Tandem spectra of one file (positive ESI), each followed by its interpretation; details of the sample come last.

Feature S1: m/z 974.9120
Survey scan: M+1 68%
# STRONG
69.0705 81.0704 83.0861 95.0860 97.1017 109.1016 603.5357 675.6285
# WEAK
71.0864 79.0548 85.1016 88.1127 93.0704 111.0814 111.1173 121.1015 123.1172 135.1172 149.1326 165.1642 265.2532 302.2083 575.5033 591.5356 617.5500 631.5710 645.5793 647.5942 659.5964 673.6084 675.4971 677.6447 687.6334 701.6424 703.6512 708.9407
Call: Level 3: TG 59:2 | C62H116O6 | [M+NH4]+. Retention 15.8 min.
Annotated peaks: 687.6334: C45H83O4+ | 677.6447: C44H85O4+ | 675.6285: C44H83O4+ | 631.5710: C41H75O4+ | 617.5500: C40H73O4+ | 603.5357: C39H71O4+ | 591.5356: C38H71O4+ | 575.5033: C37H67O4+ | 265.2532: C18H33O+ | 149.1326: C11H17+ | 135.1172: C10H15+ | 123.1172: C9H15+ | 121.1015: C9H13+ | 111.1173: C8H15+ | 109.1016: C8H13+ | 97.1017: C7H13+ | 95.0860: C7H11+ | 93.0704: C7H9+ | 88.1127: C5H14N+ | 85.1016: C6H13+ | 83.0861: C6H11+ | 81.0704: C6H9+ | 79.0548: C6H7+ | 71.0864: C5H11+ | 69.0705: C5H9+

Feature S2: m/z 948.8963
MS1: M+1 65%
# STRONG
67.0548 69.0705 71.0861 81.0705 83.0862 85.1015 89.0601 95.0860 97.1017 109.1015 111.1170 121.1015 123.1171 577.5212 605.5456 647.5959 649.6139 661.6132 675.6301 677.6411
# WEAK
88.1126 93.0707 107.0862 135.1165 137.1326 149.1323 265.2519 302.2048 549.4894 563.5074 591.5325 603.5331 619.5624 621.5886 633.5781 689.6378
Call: Ion formula C60H118NO6+; adduct and structure open. (p = 0.94). Retention 15.9 min.
Annotated peaks: 675.6301: C44H83O4+ | 661.6132: C43H81O4+ | 649.6139: C42H81O4+ | 577.5212: C37H69O4+ | 563.5074: C36H67O4+ | 549.4894: C35H65O4+ | 149.1323: C11H17+ | 137.1326: C10H17+ | 135.1165: C10H15+ | 123.1171: C9H15+ | 121.1015: C9H13+ | 111.1170: C8H15+ | 109.1015: C8H13+ | 107.0862: C8H11+ | 97.1017: C7H13+ | 95.0860: C7H11+ | 93.0707: C7H9+ | 85.1015: C6H13+ | 83.0862: C6H11+ | 81.0705: C6H9+ | 71.0861: C5H11+ | 69.0705: C5H9+ | 67.0548: C5H7+

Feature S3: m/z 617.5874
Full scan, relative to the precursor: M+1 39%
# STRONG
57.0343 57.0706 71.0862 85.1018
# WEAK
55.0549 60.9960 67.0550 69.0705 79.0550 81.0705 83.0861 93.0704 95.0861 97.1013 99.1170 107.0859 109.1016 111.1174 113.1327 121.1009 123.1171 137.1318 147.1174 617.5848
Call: Best ion formula, uncertain: C41H77O3+. This ion alone may not settle the call. (p = 0.79). Retention 15.9 min.
Annotated peaks: 617.5848: C41H77O3+ (precursor) | 123.1171: C9H15+ | 121.1009: C9H13+ | 113.1327: C8H17+ | 111.1174: C8H15+ | 109.1016: C8H13+ | 99.1170: C7H15+ | 97.1013: C7H13+ | 95.0861: C7H11+ | 85.1018: C6H13+ | 83.0861: C6H11+ | 81.0705: C6H9+ | 71.0862: C5H11+ | 69.0705: C5H9+ | 67.0550: C5H7+ | 57.0706: C4H9+ | 57.0343: C3H5O+ | 55.0549: C4H7+

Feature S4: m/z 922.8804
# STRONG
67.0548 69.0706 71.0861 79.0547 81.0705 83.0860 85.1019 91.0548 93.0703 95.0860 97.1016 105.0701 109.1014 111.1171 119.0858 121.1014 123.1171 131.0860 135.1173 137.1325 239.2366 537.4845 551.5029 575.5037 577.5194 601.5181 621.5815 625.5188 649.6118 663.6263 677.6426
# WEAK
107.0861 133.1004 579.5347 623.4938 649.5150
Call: Best ion formula, uncertain: C58H116NO6+. Retention 15.9 min.
Annotated peaks: 621.5815: C40H77O4+ | 579.5347: C37H71O4+ | 551.5029: C35H67O4+ | 137.1325: C10H17+ | 135.1173: C10H15+ | 131.0860: C10H11+ | 123.1171: C9H15+ | 121.1014: C9H13+ | 119.0858: C9H11+ | 111.1171: C8H15+ | 109.1014: C8H13+ | 107.0861: C8H11+ | 105.0701: C8H9+ | 97.1016: C7H13+ | 95.0860: C7H11+ | 93.0703: C7H9+ | 91.0548: C7H7+ | 85.1019: C6H13+ | 83.0860: C6H11+ | 81.0705: C6H9+ | 79.0547: C6H7+ | 71.0861: C5H11+ | 69.0706: C5H9+ | 67.0548: C5H7+

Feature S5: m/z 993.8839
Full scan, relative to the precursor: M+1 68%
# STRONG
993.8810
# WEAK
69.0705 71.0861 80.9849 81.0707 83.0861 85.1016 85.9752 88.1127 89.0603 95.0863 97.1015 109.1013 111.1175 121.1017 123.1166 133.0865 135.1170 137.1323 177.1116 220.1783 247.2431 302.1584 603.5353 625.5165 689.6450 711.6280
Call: C63H118NaO6+; most likely C63H118O6 as [M+Na]+. No structure assigned. Likely class: Glycerolipids. (p = 0.92). Retention 16.0 min.
Annotated peaks: 993.8810: C63H118NaO6+ (precursor) | 625.5165: C39H70NaO4+ | 247.2431: C18H31+ | 137.1323: C10H17+ | 135.1170: C10H15+ | 123.1166: C9H15+ | 121.1017: C9H13+ | 111.1175: C8H15+ | 109.1013: C8H13+ | 97.1015: C7H13+ | 95.0863: C7H11+ | 85.1016: C6H13+ | 83.0861: C6H11+ | 81.0707: C6H9+ | 71.0861: C5H11+ | 69.0705: C5H9+

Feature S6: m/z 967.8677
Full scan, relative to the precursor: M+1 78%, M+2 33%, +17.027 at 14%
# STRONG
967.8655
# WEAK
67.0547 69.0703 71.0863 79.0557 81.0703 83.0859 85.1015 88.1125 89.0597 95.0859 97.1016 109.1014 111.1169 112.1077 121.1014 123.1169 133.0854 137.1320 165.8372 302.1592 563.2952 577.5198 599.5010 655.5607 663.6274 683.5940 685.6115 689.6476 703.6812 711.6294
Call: Best ion formula, uncertain: C61H116NaO6+. Retention 16.0 min.
Annotated peaks: 967.8655: C61H116NaO6+ (precursor) | 711.6294: C45H84NaO4+ | 685.6115: C43H82NaO4+ | 663.6274: C41H84NaO4+ | 599.5010: C37H68NaO4+ | 137.1320: C10H17+ | 123.1169: C9H15+ | 121.1014: C9H13+ | 111.1169: C8H15+ | 109.1014: C8H13+ | 97.1016: C7H13+ | 95.0859: C7H11+ | 85.1015: C6H13+ | 83.0859: C6H11+ | 81.0703: C6H9+ | 71.0863: C5H11+ | 69.0703: C5H9+ | 67.0547: C5H7+

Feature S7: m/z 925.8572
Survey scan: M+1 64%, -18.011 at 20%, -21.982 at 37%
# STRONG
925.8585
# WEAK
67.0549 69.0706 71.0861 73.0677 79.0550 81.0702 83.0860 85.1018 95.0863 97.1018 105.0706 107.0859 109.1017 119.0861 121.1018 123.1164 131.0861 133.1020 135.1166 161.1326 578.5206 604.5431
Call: Best ion formula, uncertain: C59H114NaO5+. Retention 16.2 min.
Annotated peaks: 925.8585: C59H114NaO5+ (precursor) | 161.1326: C12H17+ | 135.1166: C10H15+ | 133.1020: C10H13+ | 131.0861: C10H11+ | 123.1164: C9H15+ | 121.1018: C9H13+ | 119.0861: C9H11+ | 109.1017: C8H13+ | 107.0859: C8H11+ | 105.0706: C8H9+ | 97.1018: C7H13+ | 95.0863: C7H11+ | 85.1018: C6H13+ | 83.0860: C6H11+ | 81.0702: C6H9+ | 79.0550: C6H7+ | 71.0861: C5H11+ | 69.0706: C5H9+ | 67.0549: C5H7+

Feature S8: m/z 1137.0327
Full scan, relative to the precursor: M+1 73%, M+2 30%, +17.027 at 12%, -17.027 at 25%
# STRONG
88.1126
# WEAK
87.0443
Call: Unknown. Retention 16.2 min.

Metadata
Organism or sample type: Mus musculus
MS platform: Thermo Q Exactive HF-X Orbitrap
Preparation in this study: Flash-frozen liver crushed, extracted with water/methanol/MTBE with EquiSplash internal standard, reconstituted in IPA; RP C18 BEH LC, positive/negative switching, top 5 DDA on Q Exactive.
Strain: C57BL/6J
Material: liver
Method: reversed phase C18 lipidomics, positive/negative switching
Genotype: p53 K316P mutant
Extract: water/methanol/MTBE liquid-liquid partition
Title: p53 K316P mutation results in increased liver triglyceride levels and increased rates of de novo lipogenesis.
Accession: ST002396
